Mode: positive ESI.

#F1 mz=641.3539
484.2438 [39%](C26H34N3O6+ loss of C8H15NO2)  466.2328 [21%](C26H32N3O5+ loss of C8H17NO3)  321.1805 [100%](C17H25N2O4+)  303.1692 [53%](C17H23N2O3+)  275.1743 [29%](C16H23N2O2+)  196.0968 [20%](C10H14NO3+)  178.0859 [30%](C10H12NO2+)  168.1018 [50%](C9H14NO2+)  150.0910 [31%](C9H12NO+)  126.0911 [19%](C7H12NO+)
ID: The ion is C34H49N4O8+. This ion alone may not settle the call. Elutes at 221 s.

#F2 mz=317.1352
317.1360 [42%](C16H22NaO5+ precursor)  300.1286 [12%]  299.1989 [7%]  299.1247 [100%](C16H20NaO4+ loss of H2O)  147.1167 [5%](C11H15+ loss of C5H7NaO5)  121.1011 [3%]  107.0855 [5%](C8H11+)  105.0697 [4%](C8H9+)  95.0852 [5%](C7H11+)  81.0700 [3%]
ID: Ion C16H22NaO5+, likely [M+Na]+ of C16H22O5; structure open. Elutes at 221 s.

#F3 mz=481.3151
463.3061 [100%](C27H43O6+ loss of H2O)  445.2940 [77%](C27H41O5+ loss of 2 H2O)  427.2854 [80%](C27H39O4+ loss of 3 H2O)  409.2719 [61%](C27H37O3+ loss of H8O4)  347.2216 [42%](C21H31O4+ loss of C6H14O3)  121.1010 [34%](C9H13+)  109.1011 [96%](C8H13+)  107.0854 [40%](C8H11+)  99.0805 [81%](C6H11O+)  81.0700 [88%](C6H9+)
ID: The ion is C27H45O7+. Likely class: Steroids and steroid derivatives. Elutes at 217 s.
Possible structures for C27H44O7 [M+H]+ (probability): CC(C(O)CCC(C)(C)O)C1CCC2(O)C3=CC(=O)C4CC(O)C(O)C(O)C4(C)C3CCC12C, p=8%; Ecdysterone, CC(C)(O)CCC(O)C(C)(O)C1CCC2(O)C3=CC(=O)C4CC(O)C(O)CC4(C)C3CCC12C, p=3%; something else, p=89%

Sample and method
Organism: Rattus norvegicus
Acquired on: maXis
Study design: Fecal metabolomics of male F344 rats fed a control diet or a prebiotic Test diet, sampled at postnatal days 70 and 91. Some rats were exposed to inescapable tail shock stress before the second sampling. The study asks whether diet and stress change the fecal metabolome.
Sample: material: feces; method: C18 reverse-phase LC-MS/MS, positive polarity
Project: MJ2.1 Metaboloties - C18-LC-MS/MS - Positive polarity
